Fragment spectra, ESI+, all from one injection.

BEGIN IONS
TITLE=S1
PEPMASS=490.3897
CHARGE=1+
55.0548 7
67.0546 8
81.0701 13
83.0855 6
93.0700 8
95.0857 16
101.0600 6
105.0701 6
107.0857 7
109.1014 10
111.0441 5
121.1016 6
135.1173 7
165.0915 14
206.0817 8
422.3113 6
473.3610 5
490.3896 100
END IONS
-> The ion is C30H52NO4+. Estimated probability 1.00. It comes off at 6.7 min.
Annotated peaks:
m/z 55.0548 C4H7+
m/z 67.0546 C5H7+
m/z 81.0701 C6H9+
m/z 83.0855 C6H11+
m/z 93.0700 C7H9+
m/z 95.0857 C7H11+
m/z 101.0600 C5H9O2+
m/z 105.0701 C8H9+
m/z 107.0857 C8H11+
m/z 109.1014 C8H13+
m/z 111.0441 C6H7O2+
m/z 121.1016 C9H13+
m/z 135.1173 C10H15+
m/z 165.0915 C10H13O2+
m/z 206.0817 C11H12NO3+
m/z 490.3896 C30H52NO4+ precursor

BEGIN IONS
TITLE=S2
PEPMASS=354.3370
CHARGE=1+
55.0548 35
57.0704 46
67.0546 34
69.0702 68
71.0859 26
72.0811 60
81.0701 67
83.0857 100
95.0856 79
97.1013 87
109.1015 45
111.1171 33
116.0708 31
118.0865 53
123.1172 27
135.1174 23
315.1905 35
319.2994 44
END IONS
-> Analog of FA 22:1 amide; mass difference +15.9949, +O. So [M+H]+ of C22H43NO2. Treat the relationship as a lead only. It comes off at 6.7 min.
Annotated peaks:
m/z 55.0548 C4H7+
m/z 57.0704 C4H9+
m/z 67.0546 C5H7+
m/z 69.0702 C5H9+
m/z 71.0859 C5H11+
m/z 81.0701 C6H9+
m/z 83.0857 C6H11+
m/z 95.0856 C7H11+
m/z 97.1013 C7H13+
m/z 109.1015 C8H13+
m/z 111.1171 C8H15+
m/z 116.0708 C5H10NO2+
m/z 123.1172 C9H15+
m/z 135.1174 C10H15+
m/z 319.2994 C22H39O+

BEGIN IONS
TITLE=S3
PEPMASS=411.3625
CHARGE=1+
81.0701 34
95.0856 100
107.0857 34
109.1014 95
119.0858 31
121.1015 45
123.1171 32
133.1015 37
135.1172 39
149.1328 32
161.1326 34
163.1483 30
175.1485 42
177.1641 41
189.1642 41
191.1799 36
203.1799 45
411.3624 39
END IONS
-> Level 3: related to the [M+H-H2O]+ ion of Beta-Boswellic acid, CC1CCC2(C)CCC3(C)C(=CCC4C5(C)CCC(O)C(C)(C(=O)O)C5CCC43C)C2C1C, with -CO (-27.9949 Da). That gives C29H47O+. The formula is firmer than the structure. It comes off at 6.8 min.
Annotated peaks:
m/z 81.0701 C6H9+
m/z 95.0856 C7H11+
m/z 107.0857 C8H11+
m/z 109.1014 C8H13+
m/z 119.0858 C9H11+
m/z 121.1015 C9H13+
m/z 123.1171 C9H15+
m/z 133.1015 C10H13+
m/z 135.1172 C10H15+
m/z 149.1328 C11H17+
m/z 161.1326 C12H17+
m/z 163.1483 C12H19+
m/z 175.1485 C13H19+
m/z 177.1641 C13H21+
m/z 189.1642 C14H21+
m/z 191.1799 C14H23+
m/z 203.1799 C15H23+
m/z 411.3624 C29H47O+ precursor

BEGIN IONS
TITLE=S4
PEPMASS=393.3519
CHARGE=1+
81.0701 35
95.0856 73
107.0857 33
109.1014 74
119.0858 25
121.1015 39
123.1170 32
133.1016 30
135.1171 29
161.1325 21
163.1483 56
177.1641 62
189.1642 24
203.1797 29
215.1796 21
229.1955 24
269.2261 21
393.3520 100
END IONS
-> The ion is C29H45+. Estimated probability 1.00. It comes off at 6.8 min.
Annotated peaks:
m/z 81.0701 C6H9+
m/z 95.0856 C7H11+
m/z 107.0857 C8H11+
m/z 109.1014 C8H13+
m/z 119.0858 C9H11+
m/z 121.1015 C9H13+
m/z 123.1170 C9H15+
m/z 133.1016 C10H13+
m/z 135.1171 C10H15+
m/z 161.1325 C12H17+
m/z 163.1483 C12H19+
m/z 177.1641 C13H21+
m/z 189.1642 C14H21+
m/z 203.1797 C15H23+
m/z 215.1796 C16H23+
m/z 229.1955 C17H25+
m/z 269.2261 C20H29+
m/z 393.3520 C29H45+ precursor

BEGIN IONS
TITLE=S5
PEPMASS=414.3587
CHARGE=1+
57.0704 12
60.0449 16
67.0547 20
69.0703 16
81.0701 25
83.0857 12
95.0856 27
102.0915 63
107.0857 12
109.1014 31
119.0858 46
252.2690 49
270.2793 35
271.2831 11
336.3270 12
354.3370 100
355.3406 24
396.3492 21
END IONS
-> The ion is C24H48NO4+. Estimated probability 1.00. It comes off at 6.8 min.
Annotated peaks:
m/z 57.0704 C4H9+
m/z 60.0449 C2H6NO+
m/z 67.0547 C5H7+
m/z 69.0703 C5H9+
m/z 81.0701 C6H9+
m/z 83.0857 C6H11+
m/z 95.0856 C7H11+
m/z 102.0915 C5H12NO+
m/z 107.0857 C8H11+
m/z 109.1014 C8H13+
m/z 119.0858 C9H11+
m/z 252.2690 C17H34N+
m/z 270.2793 C17H36NO+
m/z 336.3270 C22H42NO+
m/z 354.3370 C22H44NO2+
m/z 396.3492 C24H46NO3+

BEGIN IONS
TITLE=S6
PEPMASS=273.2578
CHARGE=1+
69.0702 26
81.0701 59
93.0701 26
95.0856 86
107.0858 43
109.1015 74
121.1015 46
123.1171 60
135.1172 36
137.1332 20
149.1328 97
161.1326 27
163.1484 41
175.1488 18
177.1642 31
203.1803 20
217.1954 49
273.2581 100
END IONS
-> The ion is C20H33+. Estimated probability 1.00. It comes off at 6.8 min.
Annotated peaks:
m/z 69.0702 C5H9+
m/z 81.0701 C6H9+
m/z 93.0701 C7H9+
m/z 95.0856 C7H11+
m/z 107.0858 C8H11+
m/z 109.1015 C8H13+
m/z 121.1015 C9H13+
m/z 123.1171 C9H15+
m/z 135.1172 C10H15+
m/z 137.1332 C10H17+
m/z 149.1328 C11H17+
m/z 161.1326 C12H17+
m/z 163.1484 C12H19+
m/z 175.1488 C13H19+
m/z 177.1642 C13H21+
m/z 203.1803 C15H23+
m/z 217.1954 C16H25+
m/z 273.2581 C20H33+ precursor

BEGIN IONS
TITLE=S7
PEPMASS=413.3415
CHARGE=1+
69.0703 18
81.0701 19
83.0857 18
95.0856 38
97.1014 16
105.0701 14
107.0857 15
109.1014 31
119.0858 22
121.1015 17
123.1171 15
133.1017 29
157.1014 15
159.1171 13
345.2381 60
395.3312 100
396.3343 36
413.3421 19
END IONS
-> The ion is C28H45O2+. Estimated probability 1.00. It comes off at 6.9 min.
Annotated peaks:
m/z 69.0703 C5H9+
m/z 81.0701 C6H9+
m/z 83.0857 C6H11+
m/z 95.0856 C7H11+
m/z 97.1014 C7H13+
m/z 105.0701 C8H9+
m/z 107.0857 C8H11+
m/z 109.1014 C8H13+
m/z 119.0858 C9H11+
m/z 121.1015 C9H13+
m/z 123.1171 C9H15+
m/z 133.1017 C10H13+
m/z 157.1014 C12H13+
m/z 159.1171 C12H15+
m/z 395.3312 C28H43O+
m/z 413.3421 C28H45O2+ precursor
Candidates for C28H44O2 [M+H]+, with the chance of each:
1alpha-hydroxyvitamin D2, C=C1C(=CC=C2CCCC3(C)C2CCC3C(C)C=CC(C)C(C)C)CC(O)CC1O 11%
3beta-hydroxyergosta-8,24(28)-dien-7-one, C=C(CCC(C)C1CCC2C3=C(CCC21C)C1(C)CCC(O)CC1CC3=O)C(C)C 5%
not listed 84%

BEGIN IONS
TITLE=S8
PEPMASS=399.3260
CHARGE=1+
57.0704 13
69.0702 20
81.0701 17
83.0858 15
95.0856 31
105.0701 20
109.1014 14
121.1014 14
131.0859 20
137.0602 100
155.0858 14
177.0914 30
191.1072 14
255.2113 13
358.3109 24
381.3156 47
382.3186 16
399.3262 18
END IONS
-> The ion is C27H43O2+. Estimated probability 0.96. It comes off at 6.9 min.
Annotated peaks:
m/z 57.0704 C4H9+
m/z 69.0702 C5H9+
m/z 81.0701 C6H9+
m/z 83.0858 C6H11+
m/z 95.0856 C7H11+
m/z 105.0701 C8H9+
m/z 109.1014 C8H13+
m/z 121.1014 C9H13+
m/z 131.0859 C10H11+
m/z 137.0602 C8H9O2+
m/z 155.0858 C12H11+
m/z 177.0914 C11H13O2+
m/z 191.1072 C12H15O2+
m/z 255.2113 C19H27+
m/z 381.3156 C27H41O+
m/z 399.3262 C27H43O2+ precursor

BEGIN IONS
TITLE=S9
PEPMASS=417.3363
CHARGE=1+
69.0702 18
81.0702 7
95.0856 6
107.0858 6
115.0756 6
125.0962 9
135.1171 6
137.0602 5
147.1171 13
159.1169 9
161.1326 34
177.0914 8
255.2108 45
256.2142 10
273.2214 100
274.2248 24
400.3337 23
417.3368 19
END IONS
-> Tentative: Tigogenin (C27H44O3, [M+H]+), C12(C)CCC(O)CC1CCC1C2CCC2(C)C1CC1OC3(CCC(C)CO3)C(C)C12, or a close isomer. Class: Lipids and lipid-like molecules > Prenol lipids. It comes off at 6.9 min.
Annotated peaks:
m/z 69.0702 C5H9+
m/z 81.0702 C6H9+
m/z 95.0856 C7H11+
m/z 115.0756 C6H11O2+
m/z 125.0962 C8H13O+
m/z 135.1171 C10H15+
m/z 147.1171 C11H15+
m/z 159.1169 C12H15+
m/z 161.1326 C12H17+
m/z 255.2108 C19H27+
m/z 273.2214 C19H29O+
m/z 417.3368 C27H45O3+ precursor

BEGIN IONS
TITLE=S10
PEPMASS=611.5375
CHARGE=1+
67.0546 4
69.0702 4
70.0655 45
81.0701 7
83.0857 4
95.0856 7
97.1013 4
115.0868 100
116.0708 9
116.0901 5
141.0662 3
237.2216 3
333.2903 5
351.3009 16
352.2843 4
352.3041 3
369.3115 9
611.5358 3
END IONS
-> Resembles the [M+H]+ spectrum of a known compound (CCCCCCCCCCCCCCC(=O)OC(CCCCCCC)CCCCCCC(=O)NC(CCCN)C(=O)O, m/z 597.5201); the precursor differs by +CH2. Likely C36H70N2O5, observed as [M+H]+. Treat the relationship as a lead only. It comes off at 7.0 min.
Annotated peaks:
m/z 70.0655 C4H8N+
m/z 115.0868 C5H11N2O+
m/z 116.0708 C5H10NO2+
m/z 141.0662 C6H9N2O2+
m/z 237.2216 C16H29O+
m/z 333.2903 C21H37N2O+
m/z 351.3009 C21H39N2O2+
m/z 352.2843 C21H38NO3+
m/z 369.3115 C21H41N2O3+
m/z 611.5358 C36H71N2O5+ precursor

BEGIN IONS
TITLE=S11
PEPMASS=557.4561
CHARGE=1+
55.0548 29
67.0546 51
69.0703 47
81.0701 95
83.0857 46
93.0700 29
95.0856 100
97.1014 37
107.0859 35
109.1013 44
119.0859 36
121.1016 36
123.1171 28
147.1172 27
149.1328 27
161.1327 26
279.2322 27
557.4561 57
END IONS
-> The ion is C36H61O4+. Likely class: Fatty Acyls. Estimated probability 1.00. It comes off at 7.0 min.
Annotated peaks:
m/z 55.0548 C4H7+
m/z 67.0546 C5H7+
m/z 69.0703 C5H9+
m/z 81.0701 C6H9+
m/z 83.0857 C6H11+
m/z 93.0700 C7H9+
m/z 95.0856 C7H11+
m/z 97.1014 C7H13+
m/z 107.0859 C8H11+
m/z 109.1013 C8H13+
m/z 119.0859 C9H11+
m/z 121.1016 C9H13+
m/z 123.1171 C9H15+
m/z 147.1172 C11H15+
m/z 149.1328 C11H17+
m/z 161.1327 C12H17+
m/z 279.2322 C18H31O2+
m/z 557.4561 C36H61O4+ precursor

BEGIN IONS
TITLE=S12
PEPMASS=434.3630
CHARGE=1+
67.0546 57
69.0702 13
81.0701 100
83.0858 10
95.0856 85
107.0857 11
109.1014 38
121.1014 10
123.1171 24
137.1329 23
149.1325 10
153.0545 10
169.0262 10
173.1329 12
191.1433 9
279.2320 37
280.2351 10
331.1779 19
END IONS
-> Formula C27H47NO3 ([M+H]+), rings plus double bonds: 5. No structure assigned. It comes off at 7.0 min.
Annotated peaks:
m/z 67.0546 C5H7+
m/z 69.0702 C5H9+
m/z 81.0701 C6H9+
m/z 83.0858 C6H11+
m/z 95.0856 C7H11+
m/z 107.0857 C8H11+
m/z 109.1014 C8H13+
m/z 121.1014 C9H13+
m/z 123.1171 C9H15+
m/z 137.1329 C10H17+
m/z 149.1325 C11H17+
m/z 153.0545 C8H9O3+
m/z 173.1329 C13H17+
m/z 191.1433 C13H19O+
m/z 279.2320 C18H31O2+

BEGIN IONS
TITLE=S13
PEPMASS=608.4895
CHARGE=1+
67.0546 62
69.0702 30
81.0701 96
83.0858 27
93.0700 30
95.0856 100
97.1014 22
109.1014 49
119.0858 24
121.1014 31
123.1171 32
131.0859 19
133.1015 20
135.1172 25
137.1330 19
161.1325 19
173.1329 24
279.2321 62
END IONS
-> The ion is C36H66NO6+. Another ion of the same compound would help confirm this. Estimated probability 0.92. It comes off at 7.0 min.
Annotated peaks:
m/z 67.0546 C5H7+
m/z 69.0702 C5H9+
m/z 81.0701 C6H9+
m/z 83.0858 C6H11+
m/z 93.0700 C7H9+
m/z 95.0856 C7H11+
m/z 97.1014 C7H13+
m/z 109.1014 C8H13+
m/z 119.0858 C9H11+
m/z 121.1014 C9H13+
m/z 123.1171 C9H15+
m/z 131.0859 C10H11+
m/z 133.1015 C10H13+
m/z 135.1172 C10H15+
m/z 137.1330 C10H17+
m/z 161.1325 C12H17+
m/z 173.1329 C13H17+
m/z 279.2321 C18H31O2+

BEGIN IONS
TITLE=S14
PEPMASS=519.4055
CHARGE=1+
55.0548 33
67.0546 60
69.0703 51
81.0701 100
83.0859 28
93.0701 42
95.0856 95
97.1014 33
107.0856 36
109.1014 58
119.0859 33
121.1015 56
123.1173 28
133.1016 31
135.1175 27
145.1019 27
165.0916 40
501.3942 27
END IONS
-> Formula only (level 4): C32H54O5, [M+H]+. It comes off at 7.0 min.
Annotated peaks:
m/z 55.0548 C4H7+
m/z 67.0546 C5H7+
m/z 69.0703 C5H9+
m/z 81.0701 C6H9+
m/z 83.0859 C6H11+
m/z 93.0701 C7H9+
m/z 95.0856 C7H11+
m/z 97.1014 C7H13+
m/z 107.0856 C8H11+
m/z 109.1014 C8H13+
m/z 119.0859 C9H11+
m/z 121.1015 C9H13+
m/z 123.1173 C9H15+
m/z 133.1016 C10H13+
m/z 135.1175 C10H15+
m/z 145.1019 C11H13+
m/z 165.0916 C10H13O2+
m/z 501.3942 C32H53O4+

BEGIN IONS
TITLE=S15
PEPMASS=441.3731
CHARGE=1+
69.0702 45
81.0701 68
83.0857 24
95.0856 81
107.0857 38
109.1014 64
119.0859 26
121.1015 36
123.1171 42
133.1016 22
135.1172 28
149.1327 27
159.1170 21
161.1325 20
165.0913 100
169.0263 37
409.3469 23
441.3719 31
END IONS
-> The ion is C30H49O2+. Likely class: Prenol lipids. Estimated probability 1.00. It comes off at 7.0 min.
Annotated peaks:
m/z 69.0702 C5H9+
m/z 81.0701 C6H9+
m/z 83.0857 C6H11+
m/z 95.0856 C7H11+
m/z 107.0857 C8H11+
m/z 109.1014 C8H13+
m/z 119.0859 C9H11+
m/z 121.1015 C9H13+
m/z 123.1171 C9H15+
m/z 133.1016 C10H13+
m/z 135.1172 C10H15+
m/z 149.1327 C11H17+
m/z 159.1170 C12H15+
m/z 161.1325 C12H17+
m/z 165.0913 C10H13O2+
m/z 409.3469 C29H45O+
m/z 441.3719 C30H49O2+ precursor

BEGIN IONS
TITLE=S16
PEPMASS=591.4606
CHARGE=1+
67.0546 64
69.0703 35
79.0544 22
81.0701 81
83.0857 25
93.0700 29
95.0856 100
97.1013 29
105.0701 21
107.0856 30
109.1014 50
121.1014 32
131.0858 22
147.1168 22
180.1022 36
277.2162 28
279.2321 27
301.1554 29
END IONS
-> The ion is C36H63O6+. Estimated probability 0.99. It comes off at 7.0 min.
Annotated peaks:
m/z 67.0546 C5H7+
m/z 69.0703 C5H9+
m/z 79.0544 C6H7+
m/z 81.0701 C6H9+
m/z 83.0857 C6H11+
m/z 93.0700 C7H9+
m/z 95.0856 C7H11+
m/z 97.1013 C7H13+
m/z 105.0701 C8H9+
m/z 107.0856 C8H11+
m/z 109.1014 C8H13+
m/z 121.1014 C9H13+
m/z 131.0858 C10H11+
m/z 147.1168 C11H15+
m/z 277.2162 C18H29O2+
m/z 279.2321 C18H31O2+

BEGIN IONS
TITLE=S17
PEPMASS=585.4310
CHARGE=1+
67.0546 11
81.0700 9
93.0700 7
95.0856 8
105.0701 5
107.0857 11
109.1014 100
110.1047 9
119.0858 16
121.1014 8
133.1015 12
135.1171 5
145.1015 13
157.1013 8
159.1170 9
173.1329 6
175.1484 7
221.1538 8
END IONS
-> Formula C40H56O3, ion [M+H]+. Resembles Antheraxanthin (CC(C=CC=C(C)C=CC1=C(C)CC(O)CC1(C)C)=CC=CC=C(C)C=CC=C(C)C=CC12OC1(C)CC(O)CC2(C)C) but not peak for peak; possibly an isomer. Class: Prenol lipids. It comes off at 7.0 min.
Annotated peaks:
m/z 93.0700 C7H9+
m/z 95.0856 C7H11+
m/z 105.0701 C8H9+
m/z 107.0857 C8H11+
m/z 109.1014 C8H13+
m/z 119.0858 C9H11+
m/z 121.1014 C9H13+
m/z 133.1015 C10H13+
m/z 135.1171 C10H15+
m/z 145.1015 C11H13+
m/z 157.1013 C12H13+
m/z 159.1170 C12H15+
m/z 173.1329 C13H17+
m/z 175.1484 C13H19+
m/z 221.1538 C14H21O2+

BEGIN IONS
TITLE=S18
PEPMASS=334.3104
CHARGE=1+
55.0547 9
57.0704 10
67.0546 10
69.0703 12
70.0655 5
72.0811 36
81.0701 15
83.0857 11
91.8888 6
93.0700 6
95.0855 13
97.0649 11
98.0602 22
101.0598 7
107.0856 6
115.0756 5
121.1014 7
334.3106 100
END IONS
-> The ion is C22H40NO+. Likely class: Pyrrolidines. Estimated probability 1.00. It comes off at 7.1 min.
Annotated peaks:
m/z 55.0547 C4H7+
m/z 57.0704 C4H9+
m/z 67.0546 C5H7+
m/z 69.0703 C5H9+
m/z 70.0655 C4H8N+
m/z 72.0811 C4H10N+
m/z 81.0701 C6H9+
m/z 83.0857 C6H11+
m/z 93.0700 C7H9+
m/z 95.0855 C7H11+
m/z 97.0649 C6H9O+
m/z 98.0602 C5H8NO+
m/z 107.0856 C8H11+
m/z 121.1014 C9H13+
m/z 334.3106 C22H40NO+ precursor

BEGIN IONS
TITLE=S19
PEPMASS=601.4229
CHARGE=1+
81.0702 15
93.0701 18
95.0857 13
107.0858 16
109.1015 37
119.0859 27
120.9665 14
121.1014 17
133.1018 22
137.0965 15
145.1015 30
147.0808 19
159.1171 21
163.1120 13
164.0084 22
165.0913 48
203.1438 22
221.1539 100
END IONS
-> The ion is C40H57O4+. Likely class: Prenol lipids. Estimated probability 1.00. It comes off at 7.1 min.
Annotated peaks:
m/z 81.0702 C6H9+
m/z 93.0701 C7H9+
m/z 95.0857 C7H11+
m/z 107.0858 C8H11+
m/z 109.1015 C8H13+
m/z 119.0859 C9H11+
m/z 121.1014 C9H13+
m/z 133.1018 C10H13+
m/z 137.0965 C9H13O+
m/z 145.1015 C11H13+
m/z 147.0808 C10H11O+
m/z 159.1171 C12H15+
m/z 163.1120 C11H15O+
m/z 165.0913 C10H13O2+
m/z 203.1438 C14H19O+
m/z 221.1539 C14H21O2+

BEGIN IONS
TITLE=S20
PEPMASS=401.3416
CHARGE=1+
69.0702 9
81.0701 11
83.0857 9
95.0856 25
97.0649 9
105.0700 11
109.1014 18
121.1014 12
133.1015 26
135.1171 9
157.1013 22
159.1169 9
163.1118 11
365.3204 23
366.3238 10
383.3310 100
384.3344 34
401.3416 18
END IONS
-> Likely formula C27H44O2 ([M+H]+, ion C27H45O2+). Likely class: Steroids and steroid derivatives. Estimated probability 0.95. It comes off at 7.1 min.
Annotated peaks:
m/z 69.0702 C5H9+
m/z 81.0701 C6H9+
m/z 83.0857 C6H11+
m/z 95.0856 C7H11+
m/z 97.0649 C6H9O+
m/z 105.0700 C8H9+
m/z 109.1014 C8H13+
m/z 121.1014 C9H13+
m/z 133.1015 C10H13+
m/z 135.1171 C10H15+
m/z 157.1013 C12H13+
m/z 159.1169 C12H15+
m/z 163.1118 C11H15O+
m/z 365.3204 C27H41+
m/z 383.3310 C27H43O+
m/z 401.3416 C27H45O2+ precursor
Candidates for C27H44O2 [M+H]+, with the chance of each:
cholesta-5,7-dien-3beta,25-diol, CC(CCCC(C)(C)O)C1CCC2C3=CC=C4CC(O)CCC4(C)C3CCC21C 5%
alfacalcidol, C=C1C(=CC=C2CCCC3(C)C2CCC3C(C)CCCC(C)C)CC(O)CC1O 4%
CC(C)CCCC(C)C1CCC2C3=C(C(=O)CC21C)C1(C)CCC(O)CC1CC3 4%
not listed 87%

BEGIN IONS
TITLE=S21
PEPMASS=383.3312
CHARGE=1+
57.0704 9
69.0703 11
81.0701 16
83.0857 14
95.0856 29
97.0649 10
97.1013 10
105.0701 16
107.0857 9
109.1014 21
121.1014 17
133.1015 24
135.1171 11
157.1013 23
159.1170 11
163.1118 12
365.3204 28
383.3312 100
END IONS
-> The ion is C27H43O+. Likely class: Steroids and steroid derivatives. Estimated probability 1.00. Possibly an in-source product of S20. It comes off at 7.1 min.
Annotated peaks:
m/z 57.0704 C4H9+
m/z 69.0703 C5H9+
m/z 81.0701 C6H9+
m/z 83.0857 C6H11+
m/z 95.0856 C7H11+
m/z 97.0649 C6H9O+
m/z 97.1013 C7H13+
m/z 105.0701 C8H9+
m/z 107.0857 C8H11+
m/z 109.1014 C8H13+
m/z 121.1014 C9H13+
m/z 133.1015 C10H13+
m/z 135.1171 C10H15+
m/z 157.1013 C12H13+
m/z 159.1170 C12H15+
m/z 163.1118 C11H15O+
m/z 365.3204 C27H41+
m/z 383.3312 C27H43O+ precursor

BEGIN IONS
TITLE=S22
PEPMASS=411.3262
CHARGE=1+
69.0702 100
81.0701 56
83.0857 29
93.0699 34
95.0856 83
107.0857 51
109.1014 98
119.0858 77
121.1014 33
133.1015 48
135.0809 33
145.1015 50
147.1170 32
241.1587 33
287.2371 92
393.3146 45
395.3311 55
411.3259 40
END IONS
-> The ion is C28H43O2+. Estimated probability 1.00. It comes off at 7.1 min.
Annotated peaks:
m/z 69.0702 C5H9+
m/z 81.0701 C6H9+
m/z 83.0857 C6H11+
m/z 93.0699 C7H9+
m/z 95.0856 C7H11+
m/z 107.0857 C8H11+
m/z 109.1014 C8H13+
m/z 119.0858 C9H11+
m/z 121.1014 C9H13+
m/z 133.1015 C10H13+
m/z 135.0809 C9H11O+
m/z 145.1015 C11H13+
m/z 147.1170 C11H15+
m/z 241.1587 C17H21O+
m/z 287.2371 C20H31O+
m/z 393.3146 C28H41O+
m/z 411.3259 C28H43O2+ precursor

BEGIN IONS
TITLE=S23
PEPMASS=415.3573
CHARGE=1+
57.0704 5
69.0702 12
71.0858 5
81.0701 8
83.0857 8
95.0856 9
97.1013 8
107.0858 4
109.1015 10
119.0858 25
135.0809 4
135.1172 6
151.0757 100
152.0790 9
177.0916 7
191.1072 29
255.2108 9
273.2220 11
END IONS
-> Ion formula probably C28H47O2+. Estimated probability 0.74. It comes off at 7.1 min.
Annotated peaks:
m/z 57.0704 C4H9+
m/z 69.0702 C5H9+
m/z 71.0858 C5H11+
m/z 81.0701 C6H9+
m/z 83.0857 C6H11+
m/z 95.0856 C7H11+
m/z 97.1013 C7H13+
m/z 107.0858 C8H11+
m/z 109.1015 C8H13+
m/z 119.0858 C9H11+
m/z 135.0809 C9H11O+
m/z 135.1172 C10H15+
m/z 151.0757 C9H11O2+
m/z 177.0916 C11H13O2+
m/z 191.1072 C12H15O2+
m/z 255.2108 C19H27+
m/z 273.2220 C19H29O+

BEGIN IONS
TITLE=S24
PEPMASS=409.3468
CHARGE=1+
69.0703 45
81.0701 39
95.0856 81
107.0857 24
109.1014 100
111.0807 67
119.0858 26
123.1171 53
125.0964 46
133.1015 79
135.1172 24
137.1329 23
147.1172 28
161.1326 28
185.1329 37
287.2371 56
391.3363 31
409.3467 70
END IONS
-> Ion formula probably C29H45O+. Another ion of the same compound would help confirm this. Estimated probability 0.86. It comes off at 7.2 min.
Annotated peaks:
m/z 69.0703 C5H9+
m/z 81.0701 C6H9+
m/z 95.0856 C7H11+
m/z 107.0857 C8H11+
m/z 109.1014 C8H13+
m/z 111.0807 C7H11O+
m/z 119.0858 C9H11+
m/z 123.1171 C9H15+
m/z 125.0964 C8H13O+
m/z 133.1015 C10H13+
m/z 135.1172 C10H15+
m/z 137.1329 C10H17+
m/z 147.1172 C11H15+
m/z 161.1326 C12H17+
m/z 185.1329 C14H17+
m/z 287.2371 C20H31O+
m/z 391.3363 C29H43+
m/z 409.3467 C29H45O+ precursor

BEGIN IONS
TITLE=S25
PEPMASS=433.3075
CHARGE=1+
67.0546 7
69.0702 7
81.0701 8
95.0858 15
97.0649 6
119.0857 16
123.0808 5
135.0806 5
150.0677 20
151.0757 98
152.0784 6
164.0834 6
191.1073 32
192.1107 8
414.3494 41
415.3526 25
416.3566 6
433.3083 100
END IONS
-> The ion is C28H42NaO2+. Another ion of the same compound would help confirm this. Estimated probability 0.95. It comes off at 7.2 min.
Annotated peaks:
m/z 67.0546 C5H7+
m/z 69.0702 C5H9+
m/z 81.0701 C6H9+
m/z 95.0858 C7H11+
m/z 97.0649 C6H9O+
m/z 119.0857 C9H11+
m/z 123.0808 C8H11O+
m/z 135.0806 C9H11O+
m/z 150.0677 C9H10O2+•
m/z 151.0757 C9H11O2+
m/z 191.1073 C12H15O2+
m/z 433.3083 C28H42NaO2+ precursor

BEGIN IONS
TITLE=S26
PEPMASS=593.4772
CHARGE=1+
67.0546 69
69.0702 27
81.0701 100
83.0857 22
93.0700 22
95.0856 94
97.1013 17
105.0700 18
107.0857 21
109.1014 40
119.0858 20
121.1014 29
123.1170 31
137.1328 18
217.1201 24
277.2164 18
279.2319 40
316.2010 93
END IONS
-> The ion is C36H65O6+. Estimated probability 0.99. It comes off at 7.2 min.
Annotated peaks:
m/z 67.0546 C5H7+
m/z 69.0702 C5H9+
m/z 81.0701 C6H9+
m/z 83.0857 C6H11+
m/z 93.0700 C7H9+
m/z 95.0856 C7H11+
m/z 97.1013 C7H13+
m/z 105.0700 C8H9+
m/z 107.0857 C8H11+
m/z 109.1014 C8H13+
m/z 119.0858 C9H11+
m/z 121.1014 C9H13+
m/z 123.1170 C9H15+
m/z 137.1328 C10H17+
m/z 277.2164 C18H29O2+
m/z 279.2319 C18H31O2+

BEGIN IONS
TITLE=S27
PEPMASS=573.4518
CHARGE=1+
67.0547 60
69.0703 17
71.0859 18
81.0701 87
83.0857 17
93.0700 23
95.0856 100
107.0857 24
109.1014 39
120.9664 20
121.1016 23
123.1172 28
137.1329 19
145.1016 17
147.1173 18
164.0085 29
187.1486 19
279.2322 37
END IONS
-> Best formula C36H60O5 as [M+H]+; not identified further. It comes off at 7.2 min.
Annotated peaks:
m/z 67.0547 C5H7+
m/z 69.0703 C5H9+
m/z 71.0859 C5H11+
m/z 81.0701 C6H9+
m/z 83.0857 C6H11+
m/z 93.0700 C7H9+
m/z 95.0856 C7H11+
m/z 107.0857 C8H11+
m/z 109.1014 C8H13+
m/z 121.1016 C9H13+
m/z 123.1172 C9H15+
m/z 137.1329 C10H17+
m/z 145.1016 C11H13+
m/z 147.1173 C11H15+
m/z 187.1486 C14H19+
m/z 279.2322 C18H31O2+

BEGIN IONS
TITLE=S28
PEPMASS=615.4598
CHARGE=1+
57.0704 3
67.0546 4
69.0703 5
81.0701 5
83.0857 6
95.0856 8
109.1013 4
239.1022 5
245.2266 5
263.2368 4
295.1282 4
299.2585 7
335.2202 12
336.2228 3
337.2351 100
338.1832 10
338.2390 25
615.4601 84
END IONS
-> The ion is C36H64NaO6+. Another ion of the same compound would help confirm this. Estimated probability 0.96. It comes off at 7.2 min.
Annotated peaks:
m/z 67.0546 C5H7+
m/z 69.0703 C5H9+
m/z 81.0701 C6H9+
m/z 83.0857 C6H11+
m/z 95.0856 C7H11+
m/z 109.1013 C8H13+
m/z 245.2266 C18H29+
m/z 299.2585 C18H35O3+
m/z 335.2202 C18H32NaO4+
m/z 337.2351 C18H34NaO4+
m/z 615.4601 C36H64NaO6+ precursor

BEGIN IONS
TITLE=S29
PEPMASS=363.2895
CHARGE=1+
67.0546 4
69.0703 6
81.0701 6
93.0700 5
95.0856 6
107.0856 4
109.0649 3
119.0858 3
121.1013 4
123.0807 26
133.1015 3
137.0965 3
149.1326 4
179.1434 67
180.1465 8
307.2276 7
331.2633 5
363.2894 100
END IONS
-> The ion is C23H39O3+. Likely class: Fatty Acyls. Estimated probability 0.96. It comes off at 7.4 min.
Annotated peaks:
m/z 67.0546 C5H7+
m/z 69.0703 C5H9+
m/z 81.0701 C6H9+
m/z 93.0700 C7H9+
m/z 95.0856 C7H11+
m/z 107.0856 C8H11+
m/z 109.0649 C7H9O+
m/z 119.0858 C9H11+
m/z 121.1013 C9H13+
m/z 123.0807 C8H11O+
m/z 133.1015 C10H13+
m/z 137.0965 C9H13O+
m/z 149.1326 C11H17+
m/z 179.1434 C12H19O+
m/z 307.2276 C19H31O3+
m/z 331.2633 C22H35O2+
m/z 363.2894 C23H39O3+ precursor

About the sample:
Organism: Homo sapiens
Acquired on: Q Exactive
Preparation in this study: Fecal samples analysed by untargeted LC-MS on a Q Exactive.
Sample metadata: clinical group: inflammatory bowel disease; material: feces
Study: IBD Stool Samples Metabolomics
Repository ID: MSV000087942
